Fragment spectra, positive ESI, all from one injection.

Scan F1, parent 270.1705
HIGH (20-100%):
252.159 [C14H22NO3+ loss of H2O]	270.170 [precursor]
MID (5-20%):
84.081 [C5H10N+]	85.029 [C4H5O2+]	86.097 [C5H12N+]	107.049 [C7H7O+]	133.101 [C10H13+]	138.091 [C8H12NO+]	222.149 [C13H20NO2+ loss of CH4O2]	234.149 [C14H20NO2+ loss of 2 H2O]	253.163
LOW (0-5%):
60.045	81.070	88.076	93.070	126.055	126.092 [C7H12NO+]	131.086	175.112	181.133	205.097	223.144
ID: Tentative composition C14H24NO4+. Estimated probability 0.80. RT = 107 s

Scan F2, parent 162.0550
HIGH (20-100%):
105.034 [C7H5O+ loss of C2H3NO]	162.055 [precursor]
MID (5-20%):
134.060 [C8H8NO+ loss of CO]	144.045 [C9H6NO+ loss of H2O]
LOW (0-5%):
91.054 [C7H7+ loss of C2HNO2]	105.070	106.037	107.049	116.049 [C8H6N+ loss of CH2O2]	117.070	118.065 [C8H8N+ loss of CO2]	131.049	135.080	135.092	139.982	144.081
ID: Ion formula C9H8NO2+; adduct and structure open. Estimated probability 0.99. RT = 108 s

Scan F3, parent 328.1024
HIGH (20-100%):
152.071 [C8H10NO2+]
MID (5-20%):
85.029 [C4H5O2+]	110.060 [C6H8NO+]	113.023 [C5H5O3+]	141.018 [C6H5O4+]
LOW (0-5%):
71.013 [C3H3O2+]	73.029 [C3H5O2+]	131.034 [C5H7O4+]	134.060	148.076	153.074	159.029 [C6H7O5+]	328.102 [precursor]
ID: C14H17NO8, seen as [M+H]+. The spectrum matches Acetaminophen glucuronide, CC(=O)Nc1ccc(OC2OC(C(=O)O)C(O)C(O)C2O)cc1 (MSI level 2). Regioisomers cannot be ruled out by MS2. (Organic oxygen compounds / Organooxygen compounds). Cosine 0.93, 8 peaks. RT = 109 s

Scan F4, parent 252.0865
HIGH (20-100%):
145.028 [C9H5O2+]	177.055 [C10H9O3+ loss of C2H5NO2]
MID (5-20%):
105.034 [C7H5O+]
LOW (0-5%):
117.033 [C8H5O+]	149.060	178.058
ID: Ion formula C12H14NO5+; adduct and structure open. Estimated probability 0.99. RT = 109 s

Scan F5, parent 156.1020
HIGH (20-100%):
67.055 [C5H7+ loss of C3H7NO2]	95.086 [C7H11+ loss of CH3NO2]	139.075 [C8H11O2+ loss of NH3]
MID (5-20%):
93.070 [C7H9+ loss of CH5NO2]	111.080 [C7H11O+ loss of CH3NO]	156.102 [precursor]
LOW (0-5%):
55.055	130.065	140.079
ID: Ion formula C8H14NO2+; adduct and structure open. Estimated probability 0.99. RT = 109 s

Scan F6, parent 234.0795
HIGH (20-100%):
61.011 [C2H5S+]	71.049 [C4H7O+]	78.037 [C2H8NS+]	87.008 [C3H3O3+]	114.091 [C6H12NO+]	146.027 [C5H8NO2S+ loss of C4H8O2]	147.011 [C5H7O3S+ loss of C4H9NO]	148.079 [C6H14NOS+ loss of C3H2O3]	164.038 [C5H10NO3S+ loss of C4H6O]	195.064
MID (5-20%):
60.081 [C3H10N+]	129.001 [C5H5O2S+]	131.053 [C6H11OS+]	152.070 [C8H10NO2+ loss of CH6O2S]	171.048 [C8H11O2S+ loss of CH5NO2]	216.069 [C9H14NO3S+ loss of H2O]	234.078 [precursor]
LOW (0-5%):
91.054 [C7H7+]	105.033 [C7H5O+]	144.081	153.074	217.134
ID: Likely formula C9H15NO4S ([M+H]+, ion C9H16NO4S+). Class: Fatty Acyls. Estimated probability 0.93. RT = 109 s.
Structure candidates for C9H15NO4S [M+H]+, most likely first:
  CC(C)C(=O)NCCSC(=O)CC(=O)O, p=0.26
  CCCC(=O)NCCSC(=O)CC(=O)O (in silico), p=0.03
  other, p=0.71

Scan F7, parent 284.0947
HIGH (20-100%):
166.053 [C5H12NO3S+]	174.091 [C11H12NO+]	220.097 [C12H14NO3+ loss of CH4OS]
MID (5-20%):
56.050 [C3H6N+]	74.024 [C2H4NO2+]	75.027 [C3H7S+]	91.054 [C7H7+]	149.027 [C5H9O3S+]
LOW (0-5%):
102.055	144.081	162.055	221.100	266.084	284.095 [precursor]
ID: Likely formula C13H17NO4S ([M+H]+, ion C13H18NO4S+). Class: Carboxylic acids and derivatives. Estimated probability 0.99. RT = 110 s.
Structure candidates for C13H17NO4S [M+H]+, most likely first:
  4-methylsulfinyl-2-[(2-phenylacetyl)amino]butanoic acid, CS(=O)CCC(NC(=O)Cc1ccccc1)C(=O)O (in silico), p=0.22
  other, p=0.78

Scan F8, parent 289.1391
HIGH (20-100%):
86.097 [C5H12N+]	132.102 [C6H14NO2+]
MID (5-20%):
70.029 [C3H4NO+]	88.039 [C3H6NO2+]	130.050 [C5H8NO3+]	155.118 [C8H15N2O+]	158.045 [C6H8NO4+]	201.123 [C9H17N2O3+ loss of C3H4O3]	247.129 [C10H19N2O5+ loss of C2H2O]
LOW (0-5%):
87.100	183.113	184.097	225.124 [C11H17N2O3+ loss of CH2O2 + H2O]	243.134
ID: Likely formula C12H20N2O6 ([M+H]+, ion C12H21N2O6+). Class: Carboxylic acids and derivatives. Estimated probability 1.00. RT = 110 s

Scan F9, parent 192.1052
HIGH (20-100%):
61.011 [C2H5S+]	69.070 [C5H9+]	97.065 [C6H9O+ loss of C2H9NOS]	115.075 [C6H11O2+ loss of C2H7NS]	175.079 [C8H15O2S+ loss of NH3]
MID (5-20%):
73.065 [C4H9O+]	87.026 [C4H7S+]	133.065	146.060
LOW (0-5%):
91.054	101.042	129.037	131.086	176.082	192.103
ID: Ion formula C8H18NO2S+; adduct and structure open. Estimated probability 1.00. RT = 111 s

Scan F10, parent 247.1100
HIGH (20-100%):
84.045 [C4H6NO+]	85.029 [C4H5O2+]	91.054 [C7H7+]	129.066 [C5H9N2O2+]	136.076 [C8H10NO+]
MID (5-20%):
83.061 [C4H7N2+]	101.071 [C4H9N2O+]	102.055 [C4H8NO2+]	130.050 [C5H8NO3+]	187.097
LOW (0-5%):
60.081 [C3H10N+]	86.032	86.097	122.027	137.079	247.108 [precursor]
ID: Likely formula C13H14N2O3 ([M+H]+, ion C13H15N2O3+). Estimated probability 0.92. RT = 111 s.
Structure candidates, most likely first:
  Phenylacetylglutamine, NC(=O)CCC(NC(=O)Cc1ccccc1)C(=O)O as [M+H-H2O]+, p=0.08
  Antineoplaston A10, O=C1CCC(NC(=O)Cc2ccccc2)C(=O)N1 as [M+H]+, p=0.05
  other, p=0.87

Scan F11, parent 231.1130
HIGH (20-100%):
158.097 [C11H12N+ loss of C2H3NO2]	188.071 [C11H10NO2+ loss of C2H5N]	214.086 [C13H12NO2+ loss of NH3]
MID (5-20%):
74.024 [C2H4NO2+]	130.065 [C9H8N+ indolylmethyl (quinolinium)]	144.081 [C10H10N+ loss of C3H5NO2]	146.060 [C9H8NO+ loss of C4H7NO]	154.065 [C11H8N+ loss of C2H7NO2]	159.101	168.081 [C12H10N+ loss of CH5NO2]	231.113 [precursor]
LOW (0-5%):
70.066	102.055 [C4H8NO2+]	112.076	113.071	143.073	152.071	157.089	170.096 [C12H12N+ loss of CH3NO2]	185.108 [C12H13N2+ loss of CH2O2]	196.076 [C13H10NO+ loss of H2O + NH3]
ID: Putatively Tetrahydroharman-3-carboxylic acid (C13H14N2O2, [M+H]+): CC1NC(C(=O)O)Cc2c1[nH]c1ccccc21. Belongs to Harmala alkaloids. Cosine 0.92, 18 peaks. RT = 111 s

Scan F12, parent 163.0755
HIGH (20-100%):
91.054 [C7H7+ loss of C3H4O2]	105.034 [C7H5O+ loss of C3H6O]	107.049 [C7H7O+ loss of C3H4O]	117.070 [C9H9+ loss of CH2O2]	135.080 [C9H11O+ loss of CO]	145.065 [C10H9O+ loss of H2O]	146.060	163.075 [precursor]
MID (5-20%):
79.054 [C6H7+ loss of C4H4O2]	93.070 [C7H9+ loss of C3H2O2]	103.054 [C8H7+ loss of C2H4O2]	105.070 [C8H9+ loss of C2H2O2]	106.037	107.086 [C8H11+ loss of C2O2]	115.054 [C9H7+ loss of CH4O2]	118.065	119.049 [C8H7O+ loss of C2H4O]	121.065 [C8H9O+ loss of C2H2O]	122.027	122.060	131.049 [C9H7O+ loss of CH4O]	136.076
ID: Ion formula C10H11O2+; adduct and structure open. Estimated probability 1.00. RT = 113 s

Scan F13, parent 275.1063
HIGH (20-100%):
70.065 [C4H8N+]	104.053 [C4H10NS+]	116.071 [C5H10NO2+]
LOW (0-5%):
56.050 [C3H6N+]	61.011	117.074	139.039	247.111
ID: Likely formula C11H18N2O4S ([M+H]+, ion C11H19N2O4S+). Class: Carboxylic acids and derivatives. Estimated probability 1.00. RT = 113 s.
Structure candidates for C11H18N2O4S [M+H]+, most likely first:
  CSCCC(NC=O)C(=O)N1CCCC1C(=O)O (in silico), p=0.23
  other, p=0.77

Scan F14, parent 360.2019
HIGH (20-100%):
139.075 [C8H11O2+]	239.091	265.107 [C14H17O5+ loss of C3H13NO2]	360.202 [precursor]
MID (5-20%):
60.081 [C3H10N+]	85.029 [C4H5O2+]	93.070 [C7H9+]	97.065 [C6H9O+]	121.065 [C8H9O+]	135.080 [C9H11O+]	144.102 [C7H14NO2+]	157.086 [C8H13O3+]	163.075 [C10H11O2+]	199.096 [C10H15O4+]	283.117 [C14H19O6+ loss of C3H11NO]
LOW (0-5%):
86.097 [C5H12N+]	95.049 [C6H7O+]	111.080 [C7H11O+]	149.096 [C10H13O+]	181.086 [C10H13O3+]	183.149	241.107 [C12H17O5+]
ID: Likely formula C17H29NO7 ([M+H]+, ion C17H30NO7+). Class: Fatty Acyls. Estimated probability 0.93. RT = 114 s

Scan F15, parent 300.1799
HIGH (20-100%):
69.070 [C5H9+]	85.029 [C4H5O2+]	93.070 [C7H9+]	97.065 [C6H9O+]	300.180 [precursor]
MID (5-20%):
60.081 [C3H10N+]	121.065 [C8H9O+]	139.075 [C8H11O2+]	144.102 [C7H14NO2+]	223.097 [C12H15O4+ loss of C3H11NO]	232.118 [C10H18NO5+ loss of C5H8]
LOW (0-5%):
79.054	95.049	111.080 [C7H11O+]	145.050	170.027	173.045 [C7H9O5+]	241.107 [C12H17O5+ loss of C3H9N]
ID: Fragments are those of a acylcarnitine. Mass fits CAR 8:2;O, C15H25NO5, as [M+H]+. RT = 114 s

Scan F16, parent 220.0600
HIGH (20-100%):
120.081 [C8H10N+ loss of C3O4]	192.066 [C10H10NO3+ loss of CO]	193.134	220.061 [precursor]
MID (5-20%):
146.060 [C9H8NO+ loss of C2H2O3]	174.055 [C10H8NO2+ loss of CH2O2]
LOW (0-5%):
84.045	91.054	105.034	118.065	121.084	136.076	146.096	163.050	191.118	193.069
ID: Likely formula C11H9NO4 ([M+H]+, ion C11H10NO4+). Class: Quinolines and derivatives. Estimated probability 0.96. RT = 114 s.
Structure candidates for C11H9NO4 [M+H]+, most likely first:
  4-hydroxy-8-methoxyquinoline-2-carboxylic acid, COc1cccc2c(O)cc(C(=O)O)nc12, p=0.21
  3-hydroxy-1-methyl-4-oxoquinoline-2-carboxylic acid, Cn1c(C(=O)O)c(O)c(=O)c2ccccc21, p=0.03
  other, p=0.76

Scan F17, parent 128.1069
HIGH (20-100%):
86.097 [C5H12N+ loss of C2H2O]
MID (5-20%):
69.070 [C5H9+ loss of C2H5NO]	83.061	128.107 [precursor]
LOW (0-5%):
60.045	81.070	87.100
ID: Ion formula C7H14NO+; adduct and structure open. Estimated probability 0.99. RT = 115 s.
Structure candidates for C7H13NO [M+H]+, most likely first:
  N-pent-4-enylacetamide, C=CCCCNC(C)=O, p=0.16
  N-[(E)-pent-2-en-2-yl]acetamide, CCC=C(C)NC(C)=O, p=0.03
  other, p=0.81

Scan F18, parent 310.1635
HIGH (20-100%):
85.029 [C4H5O2+]	149.060 [C9H9O2+]	310.164 [precursor]
MID (5-20%):
60.081 [C3H10N+]	121.065 [C8H9O+]	199.028	251.091 [C13H15O5+ loss of C3H9N]	262.990
LOW (0-5%):
130.050 [C5H8NO3+]	134.060 [C8H8NO+]	136.076	144.102	181.017	200.031	281.000
ID: Ion formula C16H24NO5+; adduct and structure open. Estimated probability 0.94. RT = 115 s

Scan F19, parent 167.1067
HIGH (20-100%):
79.054 [C6H7+ loss of C4H8O2]	84.960	93.070 [C7H9+ loss of C3H6O2]	107.086 [C8H11+ loss of C2H4O2]	121.101 [C9H13+ loss of CH2O2]	139.087	149.096 [C10H13O+ loss of H2O]
MID (5-20%):
81.070 [C6H9+ loss of C4H6O2]	94.065	102.970	105.070 [C8H9+ loss of C2H6O2]	107.049 [C7H7O+ loss of C3H8O]	109.065 [C7H9O+ loss of C3H6O]	120.081	120.981	121.065 [C8H9O+ loss of C2H6O]	121.076	123.080 [C8H11O+ loss of C2H4O]	123.092	131.086 [C10H11+ loss of 2 H2O]	150.055	167.106 [precursor]
ID: Ion formula C10H15O2+; adduct and structure open. Estimated probability 1.00. RT = 116 s

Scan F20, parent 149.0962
HIGH (20-100%):
93.070 [C7H9+ loss of C3H4O]	107.049 [C7H7O+ loss of C3H6]	107.086 [C8H11+ loss of C2H2O]	121.065 [C8H9O+ loss of C2H4]	149.096 [precursor]
MID (5-20%):
55.018 [C3H3O+ loss of C7H10]	79.054 [C6H7+ loss of C4H6O]	91.054 [C7H7+ loss of C3H6O]	95.049 [C6H7O+ loss of C4H6]	103.054 [C8H7+ loss of C2H6O]	105.070 [C8H9+ loss of C2H4O]	109.065 [C7H9O+ loss of C3H4]	121.101 [C9H13+ loss of CO]	122.019	122.060	131.049	131.086 [C10H11+ loss of H2O]	132.044
LOW (0-5%):
69.034 [C4H5O+ loss of C6H8]	120.081	122.068	133.052
ID: Ion formula C10H13O+; adduct and structure open. Estimated probability 1.00. RT = 117 s

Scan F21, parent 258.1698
HIGH (20-100%):
85.029 [C4H5O2+]	169.032	199.096 [C10H15O4+ loss of C3H9N]	215.999	258.170 [precursor]
MID (5-20%):
60.081 [C3H10N+]	97.065 [C6H9O+]	116.071 [C5H10NO2+]	130.065 [C9H8N+]
LOW (0-5%):
55.018	70.065	115.075 [C6H11O2+]	144.102	214.991	217.002	241.053
ID: Lipid: CAR 6:1 (C13H23NO4, [M+H]+). RT = 117 s

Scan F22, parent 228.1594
HIGH (20-100%):
130.050 [C5H8NO3+ loss of C7H14]	192.138 [C12H18NO+ loss of 2 H2O]	198.149 [C11H20NO2+ loss of CH2O]	210.149 [C12H20NO2+ loss of H2O]	228.160 [precursor]
MID (5-20%):
56.050 [C3H6N+]	81.070 [C6H9+]	82.065 [C5H8N+]	84.045 [C4H6NO+]	86.097 [C5H12N+]	91.054 [C7H7+]	93.070 [C7H9+]	94.065 [C6H8N+]	95.086 [C7H11+]	100.022	105.070 [C8H9+]	119.086 [C9H11+]	133.101 [C10H13+ loss of C2H9NO3]	147.117 [C11H15+ loss of CH7NO3]	167.070	175.112 [C12H15O+ loss of 2 H2O + NH3]	180.138 [C11H18NO+ loss of CH4O2]
ID: Ion formula C12H22NO3+; adduct and structure open. Estimated probability 1.00. RT = 118 s

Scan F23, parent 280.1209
HIGH (20-100%):
85.029 [C4H5O2+]	120.011 [C3H6NO2S+]
MID (5-20%):
60.081 [C3H10N+]	91.054 [C7H7+]	95.086 [C7H11+]	221.081
LOW (0-5%):
74.006	122.060	144.102	148.112	175.123	216.105	238.065	244.100 [C11H18NO3S+ loss of 2 H2O]	262.110
ID: Likely formula C11H21NO5S ([M+H]+, ion C11H22NO5S+). Class: Carboxylic acids and derivatives. Estimated probability 0.84. RT = 118 s.
Structure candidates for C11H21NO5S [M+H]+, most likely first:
  CCCCCC(O)C(SCC(N)C(=O)O)C(=O)O (in silico), p=0.15
  other, p=0.85

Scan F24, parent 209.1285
HIGH (20-100%):
70.065 [C4H8N+]	113.071 [C5H9N2O+ loss of C6H8O]	135.044 [C8H7O2+ loss of C3H10N2]	153.139 [C9H17N2+ loss of C2O2]	165.102 [C9H13N2O+ loss of C2H4O]	181.134 [C10H17N2O+ loss of CO]	209.129 [precursor]
MID (5-20%):
69.070 [C5H9+]	107.049 [C7H7O+]	107.086 [C8H11+]	120.081 [C8H10N+ loss of C3H7NO2]	124.112 [C8H14N+ loss of C3H3NO2]	125.060 [C7H9O2+ loss of C4H8N2]	149.060 [C9H9O2+ loss of C2H8N2]	149.096 [C10H13O+ loss of CH4N2O]	151.112 [C10H15O+ loss of CH2N2O]	163.123 [C10H15N2+ loss of CH2O2]	164.071 [C9H10NO2+ loss of C2H7N]	167.070	191.082	191.118 [C11H15N2O+ loss of H2O]	191.143
ID: Tentative composition C11H17N2O2+. Estimated probability 0.78. RT = 119 s

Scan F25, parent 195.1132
HIGH (20-100%):
105.034 [C7H5O+ loss of C3H10N2O]	123.092 [C7H11N2+ loss of C3H4O2]	149.107 [C9H13N2+ loss of CH2O2]	177.102 [C10H13N2O+ loss of H2O]	195.113 [precursor]
MID (5-20%):
106.037	162.055	177.055
LOW (0-5%):
121.028	145.028	150.111	153.055	168.113
ID: Ion formula C10H15N2O2+; adduct and structure open. Estimated probability 0.99. RT = 121 s.
Structure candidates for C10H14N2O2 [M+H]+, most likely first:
  3-ethyl-4-(1H-imidazol-5-ylmethyl)oxolan-2-one, CCC1C(=O)OCC1Cc1cnc[nH]1, p=0.11
  Laccarin, CC(O)=C1C(O)=NC2C1=NCCC2C, p=0.07
  3-(4,5,6,7-tetrahydro-1H-benzimidazol-2-yl)propanoic acid, O=C(O)CCc1nc2c([nH]1)CCCC2, p=0.04
  other, p=0.78

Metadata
Source: Homo sapiens
MS platform: Q Exactive
Extract: methanol
Material: urine
Clinical group: healthy
Method: C18 positive ESI, Q Exactive
Project: Amerindians UrbanizationGradient
